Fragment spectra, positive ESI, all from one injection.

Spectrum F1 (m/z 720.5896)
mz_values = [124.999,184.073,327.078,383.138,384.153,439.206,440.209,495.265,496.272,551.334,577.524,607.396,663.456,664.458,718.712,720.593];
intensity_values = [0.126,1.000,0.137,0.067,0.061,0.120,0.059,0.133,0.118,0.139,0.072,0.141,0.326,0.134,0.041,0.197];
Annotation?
ether phosphatidylcholine; PC O-32:0; C40H82NO7P; [M+H]+. It comes off at 722 s.
Fragment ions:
- 124.999: C2H6O4P+
- 184.073: C5H15NO4P+
- 577.524: C37H69O4+
- 720.593: C40H83NO7P+ precursor

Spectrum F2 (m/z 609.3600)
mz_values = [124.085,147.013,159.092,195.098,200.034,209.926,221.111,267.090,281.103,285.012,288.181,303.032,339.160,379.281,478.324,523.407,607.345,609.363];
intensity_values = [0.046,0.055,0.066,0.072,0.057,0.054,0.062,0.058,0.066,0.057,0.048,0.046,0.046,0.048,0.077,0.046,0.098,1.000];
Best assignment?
No confident match or formula. It comes off at 734 s.

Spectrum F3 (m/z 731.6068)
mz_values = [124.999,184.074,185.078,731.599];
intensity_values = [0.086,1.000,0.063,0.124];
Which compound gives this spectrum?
SM 36:1;O2, C41H83N2O6P, [M+H]+; sphingomyelin by its class-specific fragments. It comes off at 748 s.
Fragment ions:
- 184.074: C5H15NO4P+
- 731.599: C41H84N2O6P+ precursor

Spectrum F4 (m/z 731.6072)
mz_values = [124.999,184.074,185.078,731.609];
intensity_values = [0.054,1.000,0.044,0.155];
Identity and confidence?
Level 3: SM 36:1;O2 | C41H83N2O6P | [M+H]+. It comes off at 750 s.
Fragment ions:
- 184.074: C5H15NO4P+

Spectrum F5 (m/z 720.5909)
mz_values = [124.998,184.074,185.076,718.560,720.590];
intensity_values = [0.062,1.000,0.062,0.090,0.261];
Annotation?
[M+H]+ of PC O-32:0, C40H82NO7P (rule-based lipid annotation). It comes off at 754 s.
Fragment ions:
- 184.074: C5H15NO4P+
- 720.590: C40H83NO7P+ precursor

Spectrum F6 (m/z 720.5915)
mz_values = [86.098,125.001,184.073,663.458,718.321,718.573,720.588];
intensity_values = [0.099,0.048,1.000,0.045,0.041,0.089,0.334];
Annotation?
ether phosphatidylcholine; PC O-32:0; C40H82NO7P; [M+H]+. It comes off at 755 s.
Fragment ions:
- 125.001: C2H6O4P+
- 184.073: C5H15NO4P+
- 720.588: C40H83NO7P+ precursor

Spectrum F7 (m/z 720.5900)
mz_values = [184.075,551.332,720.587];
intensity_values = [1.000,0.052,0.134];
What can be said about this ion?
[M+H]+ of PC O-32:0, C40H82NO7P (rule-based lipid annotation). It comes off at 756 s.

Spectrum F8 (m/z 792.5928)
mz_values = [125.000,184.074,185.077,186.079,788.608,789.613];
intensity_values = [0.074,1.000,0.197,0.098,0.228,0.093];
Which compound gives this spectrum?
Lipid: PC O-38:6 (C46H82NO7P, [M+H]+). It comes off at 759 s.
Fragment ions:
- 125.000: C2H6O4P+
- 184.074: C5H15NO4P+

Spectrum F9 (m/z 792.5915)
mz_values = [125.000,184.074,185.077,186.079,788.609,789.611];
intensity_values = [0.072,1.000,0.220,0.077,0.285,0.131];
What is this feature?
Level 3: PC O-38:6 | C46H82NO7P | [M+H]+. It comes off at 771 s.
Fragment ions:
- 125.000: C2H6O4P+
- 184.074: C5H15NO4P+

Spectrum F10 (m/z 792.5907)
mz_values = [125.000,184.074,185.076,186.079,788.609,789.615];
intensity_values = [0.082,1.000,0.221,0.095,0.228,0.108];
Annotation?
Level 3: PC O-38:6 | C46H82NO7P | [M+H]+. Only the total of carbons and double bonds is known. It comes off at 774 s.
Fragment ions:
- 125.000: C2H6O4P+
- 184.074: C5H15NO4P+

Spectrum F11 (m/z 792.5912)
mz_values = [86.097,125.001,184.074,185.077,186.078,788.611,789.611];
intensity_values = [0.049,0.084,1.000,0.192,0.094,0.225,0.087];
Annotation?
Lipid: PC O-38:6 (C46H82NO7P, [M+H]+). It comes off at 775 s.
Fragment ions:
- 86.097: C5H12N+
- 125.001: C2H6O4P+
- 184.074: C5H15NO4P+

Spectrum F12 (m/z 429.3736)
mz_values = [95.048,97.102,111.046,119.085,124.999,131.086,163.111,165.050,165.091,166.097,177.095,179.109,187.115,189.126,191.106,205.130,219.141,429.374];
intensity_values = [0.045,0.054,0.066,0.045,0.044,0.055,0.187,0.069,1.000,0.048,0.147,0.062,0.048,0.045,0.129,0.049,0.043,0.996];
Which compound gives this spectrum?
The ion is C29H49O2+. It comes off at 779 s.
Fragment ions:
- 97.102: C7H13+
- 119.085: C9H11+
- 131.086: C10H11+
- 165.091: C10H13O2+
- 191.106: C12H15O2+
- 429.374: C29H49O2+ precursor

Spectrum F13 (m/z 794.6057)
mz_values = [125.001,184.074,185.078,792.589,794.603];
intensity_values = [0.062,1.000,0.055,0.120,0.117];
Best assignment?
Level 3: PC O-38:5 | C46H84NO7P | [M+H]+. Only the total of carbons and double bonds is known. It comes off at 786 s.
Fragment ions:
- 184.074: C5H15NO4P+
- 794.603: C46H85NO7P+ precursor

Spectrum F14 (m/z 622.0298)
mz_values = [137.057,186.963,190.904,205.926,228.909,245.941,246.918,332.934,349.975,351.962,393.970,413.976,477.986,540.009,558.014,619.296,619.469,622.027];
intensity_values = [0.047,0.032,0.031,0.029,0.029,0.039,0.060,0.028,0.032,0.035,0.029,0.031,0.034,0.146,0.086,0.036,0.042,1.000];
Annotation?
No annotation. It comes off at 788 s.

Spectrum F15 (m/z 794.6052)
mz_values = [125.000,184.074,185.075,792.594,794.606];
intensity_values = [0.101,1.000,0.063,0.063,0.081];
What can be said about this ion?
Level 3: PC O-38:5 | C46H84NO7P | [M+H]+. It comes off at 795 s.
Fragment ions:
- 125.000: C2H6O4P+
- 184.074: C5H15NO4P+
- 794.606: C46H85NO7P+ precursor

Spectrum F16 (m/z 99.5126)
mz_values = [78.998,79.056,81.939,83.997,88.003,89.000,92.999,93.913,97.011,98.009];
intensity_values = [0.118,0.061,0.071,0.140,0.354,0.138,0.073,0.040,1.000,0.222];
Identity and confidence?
No confident match or formula. It comes off at 796 s.

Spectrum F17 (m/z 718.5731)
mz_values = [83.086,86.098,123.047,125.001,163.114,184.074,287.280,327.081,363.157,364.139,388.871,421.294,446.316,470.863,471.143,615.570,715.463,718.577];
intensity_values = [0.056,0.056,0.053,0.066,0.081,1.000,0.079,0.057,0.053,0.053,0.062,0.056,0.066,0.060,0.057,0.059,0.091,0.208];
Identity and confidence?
Lipid: PC O-32:1 (C40H80NO7P, [M+H]+). Only the total of carbons and double bonds is known. It comes off at 799 s.
Fragment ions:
- 83.086: C6H11+
- 86.098: C5H12N+
- 125.001: C2H6O4P+
- 184.074: C5H15NO4P+
- 363.157: C16H28O7P+
- 718.577: C40H81NO7P+ precursor

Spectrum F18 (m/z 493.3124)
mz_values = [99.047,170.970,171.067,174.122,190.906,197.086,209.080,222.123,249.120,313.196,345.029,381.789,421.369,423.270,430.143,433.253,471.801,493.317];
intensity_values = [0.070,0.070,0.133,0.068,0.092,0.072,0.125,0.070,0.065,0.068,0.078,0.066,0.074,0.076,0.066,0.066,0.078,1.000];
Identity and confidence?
Unknown. It comes off at 802 s.

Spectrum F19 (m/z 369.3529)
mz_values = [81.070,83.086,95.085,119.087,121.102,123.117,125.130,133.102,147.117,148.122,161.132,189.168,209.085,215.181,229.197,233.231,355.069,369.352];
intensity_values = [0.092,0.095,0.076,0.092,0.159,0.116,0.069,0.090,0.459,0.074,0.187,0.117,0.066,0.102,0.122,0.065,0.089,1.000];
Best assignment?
The ion is C27H45+. It comes off at 803 s.
Fragment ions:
- 81.070: C6H9+
- 83.086: C6H11+
- 95.085: C7H11+
- 121.102: C9H13+
- 123.117: C9H15+
- 133.102: C10H13+
- 147.117: C11H15+
- 161.132: C12H17+
- 215.181: C16H23+
- 229.197: C17H25+
- 369.352: C27H45+ precursor

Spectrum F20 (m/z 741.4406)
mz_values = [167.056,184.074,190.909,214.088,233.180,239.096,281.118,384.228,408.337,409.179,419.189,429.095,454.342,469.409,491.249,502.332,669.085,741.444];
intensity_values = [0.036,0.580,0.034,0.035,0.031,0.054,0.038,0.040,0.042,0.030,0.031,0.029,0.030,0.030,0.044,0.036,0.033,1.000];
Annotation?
No annotation. It comes off at 824 s.

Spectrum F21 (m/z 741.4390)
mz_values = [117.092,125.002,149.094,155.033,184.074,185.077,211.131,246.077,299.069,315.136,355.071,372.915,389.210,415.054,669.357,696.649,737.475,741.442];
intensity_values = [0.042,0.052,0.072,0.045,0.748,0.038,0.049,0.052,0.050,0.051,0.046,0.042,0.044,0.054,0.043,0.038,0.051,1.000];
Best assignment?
Not annotated. It comes off at 825 s.

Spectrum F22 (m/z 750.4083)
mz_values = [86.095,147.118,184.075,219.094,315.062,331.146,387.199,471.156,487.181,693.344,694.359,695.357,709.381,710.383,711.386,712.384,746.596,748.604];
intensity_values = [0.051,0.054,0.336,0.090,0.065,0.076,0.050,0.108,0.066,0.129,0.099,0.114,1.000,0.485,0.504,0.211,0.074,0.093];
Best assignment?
Formula only (level 4): ion C42H50F2N9O2+; adduct uncertain. It comes off at 830 s.
Fragment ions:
- 147.118: C8H16FO+
- 693.344: C39H43F2N8O2+ (C3H7N lost)
- 695.357: C38H43F2N9O2+•
- 709.381: C40H47F2N8O2+ (C2H3N lost)

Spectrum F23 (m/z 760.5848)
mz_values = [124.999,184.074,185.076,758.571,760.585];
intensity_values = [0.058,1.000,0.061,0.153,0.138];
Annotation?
PC 34:1, C42H82NO8P, [M+H]+; phosphatidylcholine by its class-specific fragments. It comes off at 831 s.
Fragment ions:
- 184.074: C5H15NO4P+
- 760.585: C42H83NO8P+ precursor

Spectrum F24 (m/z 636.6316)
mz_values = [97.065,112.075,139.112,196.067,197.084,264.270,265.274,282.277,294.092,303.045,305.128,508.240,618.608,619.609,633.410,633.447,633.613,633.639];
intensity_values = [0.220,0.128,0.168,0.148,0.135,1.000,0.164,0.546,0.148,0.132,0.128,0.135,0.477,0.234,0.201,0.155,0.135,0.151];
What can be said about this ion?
ceramide; Cer 18:1;O2/23:0; C41H81NO3; [M+H]+. Double-bond positions are not determined. It comes off at 832 s.
Fragment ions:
- 97.065: C6H9O+
- 112.075: C6H10NO+
- 139.112: C9H15O+
- 264.270: C18H34N+

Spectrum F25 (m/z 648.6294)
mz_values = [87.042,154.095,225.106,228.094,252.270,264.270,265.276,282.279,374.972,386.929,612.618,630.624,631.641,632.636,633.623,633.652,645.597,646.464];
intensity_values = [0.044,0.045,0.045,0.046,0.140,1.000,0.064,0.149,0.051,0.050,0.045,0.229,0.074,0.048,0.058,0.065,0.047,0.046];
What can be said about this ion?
Head-group and chain ions give ceramide: Cer 18:1;O2/24:1, C42H81NO3, [M+H]+. It comes off at 852 s.
Fragment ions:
- 252.270: C17H34N+
- 264.270: C18H34N+
- 282.279: C18H36NO+
- 630.624: C42H80NO2+ (H2O lost)

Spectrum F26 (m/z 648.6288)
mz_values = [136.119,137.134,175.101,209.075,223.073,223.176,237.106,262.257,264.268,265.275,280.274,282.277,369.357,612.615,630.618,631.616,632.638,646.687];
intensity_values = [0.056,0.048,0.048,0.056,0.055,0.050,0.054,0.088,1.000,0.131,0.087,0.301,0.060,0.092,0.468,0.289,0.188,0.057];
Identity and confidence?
Head-group and chain ions give ceramide: Cer 18:1;O2/24:1, C42H81NO3, [M+H]+. Double-bond positions are not determined. It comes off at 854 s.
Fragment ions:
- 137.134: C10H17+
- 264.268: C18H34N+
- 630.618: C42H80NO2+ (H2O lost)

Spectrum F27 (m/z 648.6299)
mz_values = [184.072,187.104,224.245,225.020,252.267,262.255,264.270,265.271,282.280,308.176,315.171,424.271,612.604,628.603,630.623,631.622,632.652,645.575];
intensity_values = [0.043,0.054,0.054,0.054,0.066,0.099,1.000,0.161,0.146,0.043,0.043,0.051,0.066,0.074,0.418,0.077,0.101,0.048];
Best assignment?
Level 3: Cer 18:1;O2/24:1 | C42H81NO3 | [M+H]+. It comes off at 855 s.
Fragment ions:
- 262.255: C18H32N+
- 264.270: C18H34N+
- 282.280: C18H36NO+
- 630.623: C42H80NO2+ (H2O lost)

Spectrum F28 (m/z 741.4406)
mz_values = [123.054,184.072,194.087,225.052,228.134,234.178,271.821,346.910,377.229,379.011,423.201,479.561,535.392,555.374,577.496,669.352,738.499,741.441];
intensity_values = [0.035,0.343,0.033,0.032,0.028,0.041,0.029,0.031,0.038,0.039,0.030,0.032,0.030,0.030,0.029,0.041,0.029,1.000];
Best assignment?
No annotation. It comes off at 858 s.

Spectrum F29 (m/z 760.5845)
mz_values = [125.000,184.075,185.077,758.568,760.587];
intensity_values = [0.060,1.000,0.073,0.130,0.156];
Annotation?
phosphatidylcholine; PC 34:1; C42H82NO8P; [M+H]+. It comes off at 863 s.
Fragment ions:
- 125.000: C2H6O4P+
- 184.075: C5H15NO4P+
- 760.587: C42H83NO8P+ precursor

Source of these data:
Species: Homo sapiens
MS platform: maXis 4G
Study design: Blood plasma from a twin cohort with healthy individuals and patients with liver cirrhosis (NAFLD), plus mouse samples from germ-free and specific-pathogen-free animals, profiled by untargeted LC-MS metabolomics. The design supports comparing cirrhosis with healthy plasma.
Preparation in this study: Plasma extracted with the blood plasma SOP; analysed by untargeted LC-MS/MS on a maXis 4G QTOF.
Material: blood plasma
Clinical group: healthy
Study: Nobel twin study blood plasma
Repository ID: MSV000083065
